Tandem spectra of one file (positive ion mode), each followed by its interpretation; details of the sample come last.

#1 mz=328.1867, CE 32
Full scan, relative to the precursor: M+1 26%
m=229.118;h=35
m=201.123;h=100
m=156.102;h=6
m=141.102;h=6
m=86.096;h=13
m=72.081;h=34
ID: The ion is C15H26N3O5+. Elutes at 530 s.
Assigned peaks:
  229.118 C10H17N2O4+ (C5H9NO lost)
  201.123 C9H17N2O3+
  156.102 C8H14NO2+
  141.102 C7H13N2O+
  86.096 C5H12N+
  72.081 C4H10N+

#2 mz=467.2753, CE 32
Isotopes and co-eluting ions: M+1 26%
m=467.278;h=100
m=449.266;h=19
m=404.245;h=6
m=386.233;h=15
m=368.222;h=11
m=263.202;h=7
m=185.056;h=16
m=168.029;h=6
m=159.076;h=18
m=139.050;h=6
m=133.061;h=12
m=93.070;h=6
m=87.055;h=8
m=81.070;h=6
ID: Ion formula probably C24H39N2O7+. Elutes at 519 s.
Assigned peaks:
  467.278 precursor
  449.266 C24H37N2O6+ (H2O lost)
  386.233 C23H32NO4+ (CH7NO3 lost)
  368.222 C23H30NO3+ (CH9NO4 lost)
  263.202 C17H27O2+
  185.056 C7H9N2O4+
  168.029 C7H6NO4+
  159.076 C6H11N2O3+
  139.050 C6H7N2O2+
  133.061 C4H9N2O3+
  93.070 C7H9+
  87.055 C3H7N2O+
  81.070 C6H9+

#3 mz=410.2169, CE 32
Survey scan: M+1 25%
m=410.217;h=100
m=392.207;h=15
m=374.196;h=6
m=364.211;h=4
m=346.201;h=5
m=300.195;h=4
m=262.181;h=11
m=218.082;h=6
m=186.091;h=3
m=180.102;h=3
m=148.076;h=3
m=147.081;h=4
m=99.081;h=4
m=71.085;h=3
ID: Ion C21H32NO7+, likely [M+H]+ of C21H31NO7; structure open. Elutes at 528 s.
Assigned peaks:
  410.217 precursor
  392.207 C21H30NO6+ (H2O lost)
  374.196 C21H28NO5+ (2 H2O lost)
  364.211 C20H30NO5+ (CH2O2 lost)
  346.201 C20H28NO4+ (CH2O2 + H2O lost)
  300.195 C19H26NO2+
  262.181 C16H24NO2+
  218.082 C12H12NO3+
  186.091 C12H12NO+
  180.102 C10H14NO2+
  148.076 C9H10NO+
  147.081 C10H11O+
  99.081 C6H11O+
  71.085 C5H11+

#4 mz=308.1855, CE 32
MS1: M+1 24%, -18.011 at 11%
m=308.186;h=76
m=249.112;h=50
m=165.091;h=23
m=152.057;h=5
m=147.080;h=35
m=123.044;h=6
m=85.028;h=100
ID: The ion is C17H26NO4+. Elutes at 530 s.
Assigned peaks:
  308.186 precursor
  249.112 C14H17O4+ (C3H9N lost)
  165.091 C10H13O2+
  147.080 C10H11O+
  123.044 C7H7O2+
  85.028 C4H5O2+

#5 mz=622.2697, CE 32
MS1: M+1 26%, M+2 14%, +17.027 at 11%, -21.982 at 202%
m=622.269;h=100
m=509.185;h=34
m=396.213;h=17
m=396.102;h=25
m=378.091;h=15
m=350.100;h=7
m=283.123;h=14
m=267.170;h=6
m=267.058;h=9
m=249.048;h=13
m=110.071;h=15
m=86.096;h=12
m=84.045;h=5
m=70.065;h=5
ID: Ion C26H41N5NaO11+, likely [M+Na]+ of C26H41N5O11; structure open. Elutes at 536 s.
Assigned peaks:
  622.269 precursor
  509.185 C20H30N4NaO10+
  396.213 C19H30N3O6+
  396.102 C14H19N3NaO9+
  350.100 C15H16N3O7+
  283.123 C20H15N2+
  267.170 C14H23N2O3+
  267.058 C6H11N4O8+
  249.048 C9H10N2NaO5+
  110.071 C5H8N3+
  86.096 C5H12N+
  84.045 C4H6NO+
  70.065 C4H8N+

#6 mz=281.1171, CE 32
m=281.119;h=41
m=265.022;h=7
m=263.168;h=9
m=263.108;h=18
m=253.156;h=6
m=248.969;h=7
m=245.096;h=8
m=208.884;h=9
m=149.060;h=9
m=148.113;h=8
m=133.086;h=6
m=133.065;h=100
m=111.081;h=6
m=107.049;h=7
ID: The ion is C18H17O3+. Elutes at 524 s.
Assigned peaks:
  281.119 precursor
  263.108 C18H15O2+ (H2O lost)
  245.096 C18H13O+ (2 H2O lost)
  149.060 C9H9O2+
  133.065 C9H9O+
  111.081 C7H11O+
  107.049 C7H7O+
Structure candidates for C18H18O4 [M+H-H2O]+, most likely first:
  Enterolactone, O=C1OCC(Cc2cccc(O)c2)C1Cc1cccc(O)c1 26%
  3,4-bis[(4-hydroxyphenyl)methyl]oxolan-2-one, O=C1OCC(Cc2ccc(O)cc2)C1Cc1ccc(O)cc1 4%
  other 70%

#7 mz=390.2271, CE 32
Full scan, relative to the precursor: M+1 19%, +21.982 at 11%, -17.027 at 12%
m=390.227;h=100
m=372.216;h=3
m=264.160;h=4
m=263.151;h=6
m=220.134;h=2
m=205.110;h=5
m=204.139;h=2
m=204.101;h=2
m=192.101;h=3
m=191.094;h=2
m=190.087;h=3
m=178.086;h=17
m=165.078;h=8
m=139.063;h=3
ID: The ion is C22H32NO5+. Elutes at 547 s.
Assigned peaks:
  390.227 precursor
  372.216 C22H30NO4+ (H2O lost)
  264.160 C15H22NO3+
  263.151 C15H21NO3+•
  220.134 C13H18NO2+
  205.110 C12H15NO2+•
  204.139 C13H18NO+
  204.101 C12H14NO2+
  192.101 C11H14NO2+
  191.094 C11H13NO2+•
  190.087 C11H12NO2+
  178.086 C10H12NO2+
  165.078 C9H11NO2+•
  139.063 C7H9NO2+•

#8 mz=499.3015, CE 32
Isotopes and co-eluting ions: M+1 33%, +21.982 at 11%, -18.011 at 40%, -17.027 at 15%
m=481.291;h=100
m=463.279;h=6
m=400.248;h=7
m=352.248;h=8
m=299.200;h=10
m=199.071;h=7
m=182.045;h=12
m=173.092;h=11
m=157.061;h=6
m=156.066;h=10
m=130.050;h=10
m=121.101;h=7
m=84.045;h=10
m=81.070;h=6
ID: Ion C25H43N2O8+, likely [M+H]+ of C25H42N2O8; structure open. Elutes at 519 s.
Assigned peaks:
  481.291 C25H41N2O7+ (H2O lost)
  463.279 C25H39N2O6+ (2 H2O lost)
  400.248 C24H34NO4+ (CH9NO4 lost)
  352.248 C20H34NO4+
  199.071 C8H11N2O4+
  182.045 C8H8NO4+
  173.092 C7H13N2O3+
  157.061 C6H9N2O3+
  156.066 C7H10NO3+
  130.050 C5H8NO3+
  121.101 C9H13+
  84.045 C4H6NO+
  81.070 C6H9+

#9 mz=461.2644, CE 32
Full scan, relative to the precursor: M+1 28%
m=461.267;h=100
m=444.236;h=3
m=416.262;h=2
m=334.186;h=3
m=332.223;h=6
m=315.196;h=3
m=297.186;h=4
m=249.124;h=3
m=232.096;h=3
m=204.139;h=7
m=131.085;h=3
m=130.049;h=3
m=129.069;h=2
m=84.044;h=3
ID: Ion C25H37N2O6+, likely [M+H]+ of C25H36N2O6; structure open. Elutes at 536 s.
Assigned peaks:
  461.267 precursor
  332.223 C20H30NO3+
  315.196 C20H27O3+
  297.186 C20H25O2+
  249.124 C13H17N2O3+
  204.139 C13H18NO+
  131.085 C10H11+
  130.049 C5H8NO3+
  84.044 C4H6NO+
Structure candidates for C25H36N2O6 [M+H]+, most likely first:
  Platencin A5, C=C1CC23C=CC(=O)C(C)(CCCC(C)C(=O)NC(CCC(N)=O)C(=O)O)C2CC1CC3O 20%
  NC(=O)CCC(NC(=O)CCCC=CCC1C=CC(=O)C1=CC=CCCCCCO)C(=O)O (in silico) 3%
  other 77%

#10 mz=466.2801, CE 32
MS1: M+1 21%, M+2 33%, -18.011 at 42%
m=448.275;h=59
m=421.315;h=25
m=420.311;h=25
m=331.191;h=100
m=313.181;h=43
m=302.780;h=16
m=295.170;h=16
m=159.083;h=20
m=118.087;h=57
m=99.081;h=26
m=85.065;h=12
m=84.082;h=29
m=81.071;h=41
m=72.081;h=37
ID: The ion is C25H40NO7+. Elutes at 536 s.
Assigned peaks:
  331.191 C20H27O4+
  99.081 C6H11O+
  85.065 C5H9O+
  81.071 C6H9+

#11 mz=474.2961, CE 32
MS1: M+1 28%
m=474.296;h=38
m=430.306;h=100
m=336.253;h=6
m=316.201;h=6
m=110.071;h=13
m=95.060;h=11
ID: The ion is C26H40N3O5+. Elutes at 539 s.
Assigned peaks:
  474.296 precursor
  430.306 C25H40N3O3+ (CO2 lost)
  336.253 C20H34NO3+
  316.201 C18H26N3O2+
  110.071 C5H8N3+
  95.060 C5H7N2+

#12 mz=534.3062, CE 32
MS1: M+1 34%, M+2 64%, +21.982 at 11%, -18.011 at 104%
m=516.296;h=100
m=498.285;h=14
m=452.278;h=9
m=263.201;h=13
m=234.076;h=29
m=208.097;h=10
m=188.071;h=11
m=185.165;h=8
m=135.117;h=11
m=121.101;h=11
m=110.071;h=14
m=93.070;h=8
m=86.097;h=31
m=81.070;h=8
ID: Ion C29H44NO8+, likely [M+H]+ of C29H43NO8; structure open. Elutes at 543 s.
Assigned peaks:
  516.296 C29H42NO7+ (H2O lost)
  498.285 C29H40NO6+ (2 H2O lost)
  263.201 C17H27O2+
  234.076 C12H12NO4+
  208.097 C11H14NO3+
  188.071 C11H10NO2+
  135.117 C10H15+
  121.101 C9H13+
  93.070 C7H9+
  86.097 C5H12N+
  81.070 C6H9+

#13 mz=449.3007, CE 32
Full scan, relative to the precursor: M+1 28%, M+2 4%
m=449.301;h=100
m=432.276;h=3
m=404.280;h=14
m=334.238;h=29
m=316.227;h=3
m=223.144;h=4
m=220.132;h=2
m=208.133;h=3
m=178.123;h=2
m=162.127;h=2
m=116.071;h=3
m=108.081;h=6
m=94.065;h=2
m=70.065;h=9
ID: Ion formula probably C25H41N2O5+. Elutes at 546 s.
Assigned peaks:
  449.301 precursor
  432.276 C25H38NO5+ (NH3 lost)
  404.280 C24H38NO4+ (CH3NO lost)
  334.238 C20H32NO3+
  316.227 C20H30NO2+
  223.144 C12H19N2O2+
  220.132 C13H18NO2+
  208.133 C12H18NO2+
  178.123 C11H16NO+
  162.127 C11H16N+
  116.071 C5H10NO2+
  108.081 C7H10N+
  94.065 C6H8N+
  70.065 C4H8N+

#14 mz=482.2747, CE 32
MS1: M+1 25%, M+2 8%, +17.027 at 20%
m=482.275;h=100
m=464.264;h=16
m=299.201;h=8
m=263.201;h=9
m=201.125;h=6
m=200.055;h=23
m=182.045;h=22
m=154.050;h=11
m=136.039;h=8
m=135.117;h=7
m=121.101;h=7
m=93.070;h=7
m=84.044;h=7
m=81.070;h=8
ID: Ion formula probably C25H40NO8+. Elutes at 522 s.
Assigned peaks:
  482.275 precursor
  464.264 C25H38NO7+ (H2O lost)
  299.201 C20H27O2+
  263.201 C17H27O2+
  200.055 C8H10NO5+
  182.045 C8H8NO4+
  154.050 C7H8NO3+
  136.039 C7H6NO2+
  135.117 C10H15+
  121.101 C9H13+
  93.070 C7H9+
  84.044 C4H6NO+
  81.070 C6H9+

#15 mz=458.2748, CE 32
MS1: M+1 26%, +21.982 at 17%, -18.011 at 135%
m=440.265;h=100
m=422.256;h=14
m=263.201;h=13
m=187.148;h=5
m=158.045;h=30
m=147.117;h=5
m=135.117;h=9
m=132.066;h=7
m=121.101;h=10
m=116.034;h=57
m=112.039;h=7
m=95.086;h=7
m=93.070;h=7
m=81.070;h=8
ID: Ion formula probably C23H40NO8+. Elutes at 518 s.
Assigned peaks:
  440.265 C23H38NO7+ (H2O lost)
  422.256 C23H36NO6+ (2 H2O lost)
  263.201 C17H27O2+
  187.148 C14H19+
  158.045 C6H8NO4+
  147.117 C11H15+
  135.117 C10H15+
  132.066 C5H10NO3+
  121.101 C9H13+
  116.034 C4H6NO3+
  112.039 C5H6NO2+
  95.086 C7H11+
  93.070 C7H9+
  81.070 C6H9+

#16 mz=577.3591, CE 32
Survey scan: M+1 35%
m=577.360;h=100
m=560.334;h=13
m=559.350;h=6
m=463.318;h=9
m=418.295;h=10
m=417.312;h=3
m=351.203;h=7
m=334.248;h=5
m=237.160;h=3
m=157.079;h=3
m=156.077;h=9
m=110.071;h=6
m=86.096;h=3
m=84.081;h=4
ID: Ion formula probably C30H49N4O7+. Elutes at 522 s.
Assigned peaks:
  577.360 precursor
  560.334 C30H46N3O7+ (NH3 lost)
  559.350 C30H47N4O6+ (H2O lost)
  463.318 C26H43N2O5+
  418.295 C25H40NO4+
  417.312 C25H41N2O3+
  351.203 C17H27N4O4+
  334.248 C19H32N3O2+
  237.160 C13H21N2O2+
  156.077 C6H10N3O2+
  110.071 C5H8N3+
  86.096 C5H12N+
  84.081 C5H10N+

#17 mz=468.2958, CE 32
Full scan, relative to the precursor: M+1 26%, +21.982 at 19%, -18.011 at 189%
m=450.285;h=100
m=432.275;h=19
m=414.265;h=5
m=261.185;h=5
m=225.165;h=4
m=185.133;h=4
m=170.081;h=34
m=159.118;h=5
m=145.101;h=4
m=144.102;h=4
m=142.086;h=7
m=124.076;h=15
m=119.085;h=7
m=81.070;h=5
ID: The ion is C25H42NO7+. Elutes at 527 s.
Assigned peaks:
  450.285 C25H40NO6+ (H2O lost)
  432.275 C25H38NO5+ (2 H2O lost)
  414.265 C25H36NO4+ (3 H2O lost)
  261.185 C17H25O2+
  185.133 C14H17+
  170.081 C8H12NO3+
  159.118 C12H15+
  145.101 C11H13+
  144.102 C7H14NO2+
  142.086 C7H12NO2+
  124.076 C7H10NO+
  119.085 C9H11+
  81.070 C6H9+

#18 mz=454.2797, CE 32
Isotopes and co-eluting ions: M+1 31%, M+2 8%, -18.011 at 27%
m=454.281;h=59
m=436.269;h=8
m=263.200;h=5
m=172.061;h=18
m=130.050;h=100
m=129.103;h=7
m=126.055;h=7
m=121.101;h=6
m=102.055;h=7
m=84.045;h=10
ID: Ion formula probably C24H40NO7+. Elutes at 525 s.
Assigned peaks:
  454.281 precursor
  436.269 C24H38NO6+ (H2O lost)
  263.200 C17H27O2+
  172.061 C7H10NO4+
  130.050 C5H8NO3+
  126.055 C6H8NO2+
  121.101 C9H13+
  102.055 C4H8NO2+
  84.045 C4H6NO+

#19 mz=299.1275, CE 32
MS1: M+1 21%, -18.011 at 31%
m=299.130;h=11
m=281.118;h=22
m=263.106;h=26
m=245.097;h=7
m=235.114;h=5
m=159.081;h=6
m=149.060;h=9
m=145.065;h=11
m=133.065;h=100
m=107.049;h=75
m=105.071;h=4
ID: Neutral formula C18H18O4 ([M+H]+); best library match Enterolactone, SMILES C1(Cc2cccc(O)c2)C(=O)OCC1Cc1cccc(O)c1. Elutes at 522 s.
Assigned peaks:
  299.130 precursor
  281.118 C18H17O3+ (H2O lost)
  263.106 C18H15O2+ (2 H2O lost)
  245.097 C18H13O+ (3 H2O lost)
  159.081 C11H11O+
  149.060 C9H9O2+
  145.065 C10H9O+
  133.065 C9H9O+
  107.049 C7H7O+
  105.071 C8H9+

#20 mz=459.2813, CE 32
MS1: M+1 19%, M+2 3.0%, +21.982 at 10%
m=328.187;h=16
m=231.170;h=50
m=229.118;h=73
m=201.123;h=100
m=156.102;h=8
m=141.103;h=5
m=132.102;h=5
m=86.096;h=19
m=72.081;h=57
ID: Ion C21H39N4O7+, likely [M+H]+ of C21H38N4O7; structure open. Elutes at 530 s.
Assigned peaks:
  328.187 C15H26N3O5+
  231.170 C11H23N2O3+
  229.118 C10H17N2O4+
  201.123 C9H17N2O3+
  156.102 C8H14NO2+
  141.103 C7H13N2O+
  132.102 C6H14NO2+
  86.096 C5H12N+
  72.081 C4H10N+

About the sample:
Source: Homo sapiens
MS platform: Thermo Q Exactive HF-X Orbitrap
Run details: material: seminal plasma; clinical group: normal semen quality; birth outcome: Live birth; seminal quality: NSQ; chromatography: Reversed phase; Acquity UPLC HSS T3 C18 (100 x 2.1mm, 1.8um)
Title: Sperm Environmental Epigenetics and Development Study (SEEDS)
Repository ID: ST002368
